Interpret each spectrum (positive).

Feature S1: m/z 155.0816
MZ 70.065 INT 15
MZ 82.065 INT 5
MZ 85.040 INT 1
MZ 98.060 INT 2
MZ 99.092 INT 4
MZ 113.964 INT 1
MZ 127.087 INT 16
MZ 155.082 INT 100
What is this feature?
Ion formula C7H11N2O2+; adduct and structure open. Likely class: Carboxylic acids and derivatives. May be an in-source fragment. Confidence 1.00. Retention time: 74 s.
Annotated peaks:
- 70.065 C4H8N+ (C3H3NO2 lost)
- 82.065 C5H8N+ (C2H3NO2 lost)
- 98.060 C5H8NO+ (C2H3NO lost)
- 99.092 C5H11N2+ (C2O2 lost)
- 127.087 C6H11N2O+ (CO lost)
- 155.082 C7H11N2O2+ (precursor)

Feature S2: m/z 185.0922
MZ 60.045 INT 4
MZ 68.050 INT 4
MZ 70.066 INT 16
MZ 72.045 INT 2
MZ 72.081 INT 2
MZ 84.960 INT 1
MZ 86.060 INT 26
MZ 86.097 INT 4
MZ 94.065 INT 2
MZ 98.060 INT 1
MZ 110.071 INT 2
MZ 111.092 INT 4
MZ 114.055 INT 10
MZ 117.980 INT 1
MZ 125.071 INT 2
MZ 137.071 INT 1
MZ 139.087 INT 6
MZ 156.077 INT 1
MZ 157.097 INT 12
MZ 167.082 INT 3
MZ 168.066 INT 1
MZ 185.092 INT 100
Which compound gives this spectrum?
Ion formula C8H13N2O3+; adduct and structure open. Likely class: Carboxylic acids and derivatives. Confidence 1.00. Retention time: 76 s.
Ranked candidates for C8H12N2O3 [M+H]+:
- S,R,R-cyclo(Ala, OHPro), CC1N=C(O)C2CC(O)CN2C1=O 23%
- O=C1NC(CO)C(=O)N2CCCC12 4%
- other 73%
Annotated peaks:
- 60.045 C2H6NO+
- 68.050 C4H6N+
- 70.066 C4H8N+
- 72.045 C3H6NO+
- 72.081 C4H10N+
- 86.060 C4H8NO+ (C4H5NO2 lost)
- 86.097 C5H12N+ (C3HNO3 lost)
- 94.065 C6H8N+ (C2H5NO3 lost)
- 111.092 C6H11N2+ (C2H2O3 lost)
- 114.055 C5H8NO2+ (C3H5NO lost)
- 125.071 C6H9N2O+ (C2H4O2 lost)
- 137.071 C7H9N2O+ (CH4O2 lost)
- 139.087 C7H11N2O+ (CH2O2 lost)
- 157.097 C7H13N2O2+ (CO lost)
- 167.082 C8H11N2O2+ (H2O lost)
- 185.092 C8H13N2O3+ (precursor)

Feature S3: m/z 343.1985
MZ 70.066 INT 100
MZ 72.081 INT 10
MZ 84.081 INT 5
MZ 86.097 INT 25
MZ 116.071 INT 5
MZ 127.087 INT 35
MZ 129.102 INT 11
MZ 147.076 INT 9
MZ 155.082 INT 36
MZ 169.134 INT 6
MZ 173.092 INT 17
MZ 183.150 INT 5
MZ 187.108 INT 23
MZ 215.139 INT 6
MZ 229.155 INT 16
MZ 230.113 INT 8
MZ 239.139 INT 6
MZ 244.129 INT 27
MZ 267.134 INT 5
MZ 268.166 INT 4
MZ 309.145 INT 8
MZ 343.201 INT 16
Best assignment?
Likely formula C15H26N4O5 ([M+H]+, ion C15H27N4O5+). Confidence 0.77. Retention time: 77 s.
Annotated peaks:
- 70.066 C4H8N+
- 72.081 C4H10N+
- 84.081 C5H10N+
- 86.097 C5H12N+
- 116.071 C5H10NO2+
- 127.087 C6H11N2O+
- 129.102 C6H13N2O+
- 147.076 C5H11N2O3+
- 155.082 C7H11N2O2+
- 169.134 C9H17N2O+
- 173.092 C7H13N2O3+
- 183.150 C10H19N2O+
- 187.108 C8H15N2O3+
- 215.139 C10H19N2O3+
- 229.155 C11H21N2O3+
- 230.113 C9H16N3O4+
- 239.139 C12H19N2O3+
- 244.129 C10H18N3O4+ (C5H9NO lost)
- 267.134 C13H19N2O4+ (C2H8N2O lost)
- 268.166 C13H22N3O3+ (C2H5NO2 lost)
- 343.201 C15H27N4O5+ (precursor)

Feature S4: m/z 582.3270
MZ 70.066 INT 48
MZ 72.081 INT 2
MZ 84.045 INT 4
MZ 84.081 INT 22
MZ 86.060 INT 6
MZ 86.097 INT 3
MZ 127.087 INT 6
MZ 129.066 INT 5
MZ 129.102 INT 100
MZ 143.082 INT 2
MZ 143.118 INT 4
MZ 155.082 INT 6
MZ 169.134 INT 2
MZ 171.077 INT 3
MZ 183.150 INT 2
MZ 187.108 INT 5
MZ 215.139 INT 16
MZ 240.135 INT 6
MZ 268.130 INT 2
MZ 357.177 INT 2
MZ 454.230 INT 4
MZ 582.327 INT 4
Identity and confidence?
Likely formula C26H43N7O8 ([M+H]+, ion C26H44N7O8+). Confidence 0.91. Retention time: 72 s.
Ranked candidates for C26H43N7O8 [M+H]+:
- CC(C)C(NC(=O)C1CCCN1C(=O)C(CCCCN)NC(=O)C(CCC(N)=O)NC(=O)C1CCC(=O)N1)C(=O)O (in silico) 21%
- other 79%
Annotated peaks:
- 70.066 C4H8N+
- 84.045 C4H6NO+
- 84.081 C5H10N+
- 86.060 C4H8NO+
- 127.087 C6H11N2O+
- 129.066 C5H9N2O2+
- 129.102 C6H13N2O+
- 155.082 C7H11N2O2+
- 187.108 C8H15N2O3+
- 215.139 C10H19N2O3+
- 240.135 C11H18N3O3+
- 454.230 C20H32N5O7+
- 582.327 C26H44N7O8+ (precursor)

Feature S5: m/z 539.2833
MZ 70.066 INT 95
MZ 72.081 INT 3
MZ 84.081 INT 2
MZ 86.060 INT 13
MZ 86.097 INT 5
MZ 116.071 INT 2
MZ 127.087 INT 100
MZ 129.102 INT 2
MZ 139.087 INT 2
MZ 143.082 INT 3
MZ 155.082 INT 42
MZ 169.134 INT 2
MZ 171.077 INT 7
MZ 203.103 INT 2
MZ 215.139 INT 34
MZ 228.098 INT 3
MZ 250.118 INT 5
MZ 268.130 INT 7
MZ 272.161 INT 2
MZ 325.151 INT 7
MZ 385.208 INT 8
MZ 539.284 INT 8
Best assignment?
Likely formula C24H38N6O8 ([M+H]+, ion C24H39N6O8+). Likely class: Polypeptides. Confidence 0.99. Retention time: 73 s.
Ranked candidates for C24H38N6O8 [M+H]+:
- CC(C)C(NC(=O)C1CCCN1C(=O)CNC(=O)C1CC(O)CN1C(=O)C1CCCN1C(=O)CN)C(=O)O (in silico) 15%
- other 85%
Annotated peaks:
- 70.066 C4H8N+
- 86.060 C4H8NO+
- 86.097 C5H12N+
- 127.087 C6H11N2O+
- 155.082 C7H11N2O2+
- 171.077 C7H11N2O3+
- 215.139 C10H19N2O3+
- 250.118 C12H16N3O3+
- 268.130 C12H18N3O4+
- 325.151 C14H21N4O5+
- 385.208 C17H29N4O6+
- 539.284 C24H39N6O8+ (precursor)

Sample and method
Sample origin: Bacteroides thetaiotaomicron
Mass spectrometer: Q Exactive
Preparation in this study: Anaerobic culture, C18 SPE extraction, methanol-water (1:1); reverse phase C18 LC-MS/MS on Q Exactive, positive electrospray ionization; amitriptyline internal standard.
Run details: time: 0 h; extract: C18 SPE, methanol-water (1:1); medium: PSB; strain: VPI-5482; method: C18 reverse phase, positive mode, Q Exactive; treatment: no food extract (control)
Project: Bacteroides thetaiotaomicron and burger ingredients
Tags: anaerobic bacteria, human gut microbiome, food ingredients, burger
